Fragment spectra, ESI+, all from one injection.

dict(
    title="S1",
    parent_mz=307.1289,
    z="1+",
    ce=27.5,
    peakList=[(178.0863,13,"C10H12NO2+"),(202.0864,4,"C12H12NO2+"),(205.0975,3,"C11H13N2O2+"),(219.1128,4,"C12H15N2O2+ (loss of C3H4O3)"),(229.0970,4,"C13H13N2O2+ (loss of C2H6O3)"),(230.0814,3,"C13H12NO3+ (loss of C2H7NO2)"),(247.1079,12,"C13H15N2O3+ (loss of C2H4O2)"),(265.1183,13,"C13H17N2O4+ (loss of C2H2O)"),(289.1183,16,"C15H17N2O4+ (loss of H2O)"),(307.1288,100,"C15H19N2O5+ precursor")]
)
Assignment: Ion formula C15H19N2O5+; adduct and structure open. Confidence 0.98.

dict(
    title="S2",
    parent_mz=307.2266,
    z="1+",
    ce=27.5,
    peakList=[(55.0551,67,"C4H7+"),(67.0551,50,"C5H7+"),(79.0549,40,"C6H7+"),(81.0706,56,"C6H9+"),(83.0862,96,"C6H11+"),(93.0704,44,"C7H9+"),(107.0495,44,"C7H7O+"),(163.1118,49,"C11H15O+"),(275.2009,48,"C18H27O2+ (loss of CH4O)"),(307.2267,100,"C19H31O3+ precursor")]
)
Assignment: Ion formula C19H31O3+; adduct and structure open. Confidence 1.00.

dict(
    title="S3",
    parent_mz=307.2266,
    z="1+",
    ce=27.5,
    peakList=[(55.0187,47,"C3H3O+"),(67.0551,21,"C5H7+"),(69.0707,15,"C5H9+"),(79.0549,19,"C6H7+"),(81.0706,24,"C6H9+"),(91.0548,17,"C7H7+"),(93.0704,20,"C7H9+"),(97.0653,100,"C6H9O+"),(105.0703,18,"C8H9+"),(275.2006,70,"C18H27O2+ (loss of CH4O)")]
)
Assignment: Ion formula C19H31O3+; adduct and structure open. Confidence 1.00.
Possible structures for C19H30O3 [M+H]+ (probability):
CCC=CCC1C(=O)C=CC1CCCCCCCC(=O)OC 0.10
other 0.90

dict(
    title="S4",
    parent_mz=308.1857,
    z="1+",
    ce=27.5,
    peakList=[(81.0706,4,"C6H9+"),(109.0652,5,"C7H9O+"),(126.0917,5,"C7H12NO+"),(146.0601,4,"C9H8NO+"),(164.1072,56,"C10H14NO+"),(191.0935,5),(192.1020,4,"C11H14NO2+"),(246.1491,8,"C15H20NO2+ (loss of C2H6O2)"),(290.1751,68,"C17H24NO3+ (loss of H2O)"),(308.1857,100,"C17H26NO4+ precursor")]
)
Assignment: Ion C17H26NO4+, likely [M+H]+ of C17H25NO4; structure open. Confidence 0.92.

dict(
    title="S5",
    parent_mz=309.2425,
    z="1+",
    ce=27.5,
    peakList=[(55.0551,46,"C4H7+"),(69.0707,26,"C5H9+"),(81.0706,29,"C6H9+"),(95.0861,25,"C7H11+"),(97.1017,100,"C7H13+"),(107.0860,15,"C8H11+"),(109.1016,14,"C8H13+"),(125.0963,22,"C8H13O+"),(143.1068,47,"C8H15O2+"),(309.2429,35,"C19H33O3+ precursor")]
)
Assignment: Ion formula C19H33O3+; adduct and structure open. Confidence 0.99.

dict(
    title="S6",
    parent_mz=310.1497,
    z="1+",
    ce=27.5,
    peakList=[(67.0551,18,"C5H7+"),(69.0343,4),(71.0500,33,"C4H7O+"),(85.0291,10,"C4H5O2+"),(85.0654,10,"C5H9O+"),(95.0496,6,"C6H7O+"),(97.0289,4,"C5H5O2+"),(113.0601,100,"C6H9O2+"),(124.0396,33),(131.0705,45,"C6H11O3+")]
)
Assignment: Ion formula C12H24NO8+; adduct and structure open. Confidence 1.00.

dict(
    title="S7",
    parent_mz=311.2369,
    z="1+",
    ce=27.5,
    peakList=[(69.0707,58,"C5H9+"),(93.0705,98,"C7H9+"),(95.0497,67,"C6H7O+"),(95.0861,100,"C7H11+"),(105.0703,67,"C8H9+"),(107.0860,56,"C8H11+"),(119.0859,74,"C9H11+"),(121.1015,53,"C9H13+"),(133.1014,42,"C10H13+"),(159.1169,51,"C12H15+")]
)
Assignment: Ion formula C22H31O+; adduct and structure open. Confidence 0.99.

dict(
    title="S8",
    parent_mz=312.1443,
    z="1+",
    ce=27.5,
    peakList=[(69.0707,30,"C5H9+"),(85.0290,54,"C4H5O2+"),(115.0757,39,"C6H11O2+"),(132.0445,100,"C8H6NO+"),(188.1069,34,"C12H14NO+"),(216.1021,94,"C13H14NO2+ (loss of C2H8O4)"),(244.0970,48,"C14H14NO3+ (loss of CH8O3)"),(276.1222,38),(294.1324,31),(312.1447,28,"C15H22NO6+ precursor")]
)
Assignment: Ion C15H22NO6+, likely [M+H]+ of C15H21NO6; structure open. Confidence 0.91.

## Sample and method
Source given for the study: Boehmeria nivea
Instrument: Q Exactive
Project: Reference metabolome of Boehmeria nivea, several tissues, redundant spectra removed
